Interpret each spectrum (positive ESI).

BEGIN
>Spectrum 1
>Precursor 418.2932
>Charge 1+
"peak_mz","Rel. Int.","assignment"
"108.0439","1317","C6H6NO+"
"121.1015","702","C9H13+"
"134.0249","1103",""
"136.0381","10000","C7H6NO2+"
"137.0580","4143","C8H9O2+"
"152.0336","4155","C7H6NO3+"
"154.0492","2051","C7H8NO3+"
"180.0277","822","C8H6NO4+"
"204.0653","1220","C11H10NO3+"
"218.0795","1417","C12H12NO3+"
"232.0949","798","C13H14NO3+"
"250.1017","1047",""
"260.1251","828","C15H18NO3+"
"418.2912","1606","C25H40NO4+ precursor"
END
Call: The ion is C25H40NO4+. Class: Benzene and substituted derivatives. Estimated probability 0.99. RT = 7.5 min

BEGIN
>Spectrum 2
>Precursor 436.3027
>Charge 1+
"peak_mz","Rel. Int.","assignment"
"108.0441","1127","C6H6NO+"
"136.0388","10000","C7H6NO2+"
"152.0336","4006","C7H6NO3+"
"154.0492","2432","C7H8NO3+"
"180.0281","1183","C8H6NO4+"
"204.0641","1049","C11H10NO3+"
"218.0802","1371","C12H12NO3+"
"232.0949","1406","C13H14NO3+"
"246.1107","1117",""
"250.1058","1020","C13H16NO4+"
"264.1210","899","C14H18NO4+"
"400.2819","1381","C25H38NO3+ (2 H2O lost)"
"418.2918","3091","C25H40NO4+ (H2O lost)"
"419.2943","854",""
END
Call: The ion is C25H42NO5+. Class: Benzene and substituted derivatives. Estimated probability 1.00. RT = 7.5 min

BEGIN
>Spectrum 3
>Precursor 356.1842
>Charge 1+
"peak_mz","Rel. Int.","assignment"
"119.0877","2517",""
"147.0795","2185","C10H11O+"
"152.0339","2048","C7H6NO3+"
"226.1227","2158","C15H16NO+"
"243.0845","2222",""
"254.1150","6382","C16H16NO2+"
"270.1096","3984","C16H16NO3+ (C5H10O lost)"
"273.0984","2323","C15H15NO4+•"
"282.1126","7402","C17H16NO3+ (C4H10O lost)"
"295.1520","2351",""
"300.1213","2507","C17H18NO4+ (C4H8 lost)"
"310.1773","2085","C20H24NO2+ (CH2O2 lost)"
"338.1744","10000","C21H24NO3+ (H2O lost)"
"356.1858","5508","C21H26NO4+ precursor"
END
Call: The ion is C21H26NO4+. Estimated probability 0.99. RT = 7.6 min

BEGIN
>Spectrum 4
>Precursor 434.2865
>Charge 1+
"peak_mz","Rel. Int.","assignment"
"81.0707","529","C6H9+"
"95.0856","725","C7H11+"
"107.0861","582","C8H11+"
"108.0450","757","C6H6NO+"
"109.1013","599","C8H13+"
"123.1177","679",""
"133.1026","466",""
"136.0395","10000","C7H6NO2+"
"137.0413","703",""
"141.1277","1063","C9H17O+"
"154.0512","3264",""
END
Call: C25H40NO5+; most likely C25H39NO5 as [M+H]+. No structure assigned. Class: Benzene and substituted derivatives. Estimated probability 0.97. RT = 7.7 min

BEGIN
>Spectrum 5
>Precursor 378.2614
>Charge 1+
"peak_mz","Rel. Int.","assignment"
"108.0459","2452",""
"109.0998","709","C8H13+"
"110.0607","1414","C6H8NO+"
"121.1017","406","C9H13+"
"136.0385","10000","C7H6NO2+"
"138.0588","535",""
"154.0509","1072",""
"360.2428","962",""
"378.2620","2069","C22H36NO4+ precursor"
END
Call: C22H36NO4+; most likely C22H35NO4 as [M+H]+. No structure assigned. Estimated probability 0.94. RT = 8.2 min.
Ranked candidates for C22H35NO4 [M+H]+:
- CCCCCCCCCCCCCCC(=O)Nc1ccc(O)c(C(=O)O)c1 (in silico): 0.15
- something else: 0.85

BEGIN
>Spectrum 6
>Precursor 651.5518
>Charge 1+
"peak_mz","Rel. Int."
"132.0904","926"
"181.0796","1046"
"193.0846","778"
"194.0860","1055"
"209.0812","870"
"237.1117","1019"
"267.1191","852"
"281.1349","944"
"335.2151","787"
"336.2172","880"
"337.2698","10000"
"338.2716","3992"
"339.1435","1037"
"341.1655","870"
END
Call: The ion is C38H76NaO6+. Another ion of the same compound would help confirm this. Estimated probability 0.94. RT = 8.6 min

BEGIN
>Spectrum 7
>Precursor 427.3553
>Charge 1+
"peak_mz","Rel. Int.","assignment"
"107.0837","1107",""
"119.0849","1504","C9H11+"
"121.0983","1309",""
"133.1001","1652","C10H13+"
"137.0967","2874","C9H13O+"
"145.1031","1147",""
"149.0983","2517",""
"163.1155","1194",""
"165.0907","10000","C10H13O2+"
"166.0934","1416",""
"177.0877","1913",""
"191.1074","1886","C12H15O2+"
"201.1687","1121",""
"205.1219","2993","C13H17O2+"
END
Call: The ion is C29H47O2+. Estimated probability 0.97. RT = 8.6 min.
Ranked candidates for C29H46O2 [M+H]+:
- CC(C)=CCCC(C)=CCCC(C)CCCC1(C)CCc2c(C)c(O)c(C)c(C)c2O1: 0.10
- Cc1c(C)c2c(c(C)c1O)CCC(C)(CCCC(C)CC=CC(C)C=CCC(C)C)O2: 0.06
- CC(C)=CCCC(C)CCCC(C)=CCCC1(C)CCc2c(C)c(O)c(C)c(C)c2O1 (in silico): 0.04
- something else: 0.80

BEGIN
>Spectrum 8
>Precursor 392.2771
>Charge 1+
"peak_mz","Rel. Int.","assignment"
"108.0441","2585","C6H6NO+"
"110.0596","911","C6H8NO+"
"136.0384","10000","C7H6NO2+"
"137.0416","697",""
"154.0487","648","C7H8NO3+"
"374.2660","704","C23H36NO3+ (H2O lost)"
"392.2756","1323","C23H38NO4+ precursor"
END
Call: The ion is C23H38NO4+. Class: Benzene and substituted derivatives. Estimated probability 1.00. RT = 8.7 min

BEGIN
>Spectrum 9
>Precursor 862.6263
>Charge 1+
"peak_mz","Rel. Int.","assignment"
"252.2686","779","C17H34N+"
"264.2661","10000","C18H34N+"
"265.2695","1660",""
"282.2810","1484",""
"502.4924","1256",""
"503.4984","454",""
"520.5081","6196","C34H66NO2+"
"521.5110","2583",""
"522.5218","598","C34H68NO2+"
"844.6213","686",""
"845.6168","601",""
END
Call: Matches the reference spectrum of Hex2Cer 18:1;O2/16:0: C46H87NO13, ion [M+H]+. RT = 10.3 min

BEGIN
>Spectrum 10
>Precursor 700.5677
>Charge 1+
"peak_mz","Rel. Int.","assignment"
"252.2657","1385","C17H34N+"
"256.2678","727",""
"264.2675","10000","C18H34N+"
"265.2710","1591",""
"282.2802","1610","C18H36NO+"
"490.4935","533","C33H64NO+"
"520.5052","1047","C34H66NO2+"
"521.5079","416",""
"682.5602","576","C40H76NO7+ (H2O lost)"
END
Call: Level 3: HexCer 18:1;O2/16:0 | C40H77NO8 | [M+H]+. RT = 10.8 min

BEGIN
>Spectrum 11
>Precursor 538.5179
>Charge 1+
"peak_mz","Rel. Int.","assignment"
"195.0972","615",""
"221.1492","511",""
"251.1182","774",""
"252.2651","752",""
"253.1393","527",""
"253.2637","659",""
"264.2675","10000","C18H34N+"
"265.2705","2025",""
"279.1244","587",""
"282.2771","2815","C18H36NO+"
"291.1084","741",""
"349.1910","560",""
"409.2239","582",""
"521.5037","648",""
END
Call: Level 3: Cer 18:1;O2/16:0 | C34H67NO3 | [M+H]+. RT = 12.5 min

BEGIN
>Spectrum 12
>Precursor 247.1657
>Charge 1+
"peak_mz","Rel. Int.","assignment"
"83.0619","821",""
"91.0555","504",""
"107.0611","1384","C6H7N2+"
"124.0875","10000","C6H10N3+"
"125.0880","858",""
"134.0966","451","C9H12N+"
"148.0857","1304","C8H10N3+ (C4H9N3 lost)"
"155.1040","413",""
"157.0753","499","C10H9N2+ (C2H10N4 lost)"
"165.1135","671","C8H13N4+ (C4H6N2 lost)"
"188.1148","429",""
END
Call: Ion formula probably C12H19N6+. Estimated probability 0.74. RT = 13.2 min

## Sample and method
Mass spectrometer: Orbitrap Fusion
Run details: run type: blank
Data set: UC Severity Multiomics MSV000082094
Tags: Ulcerative Colitis, Metaproteomics, Quantitative Proteomics
MassIVE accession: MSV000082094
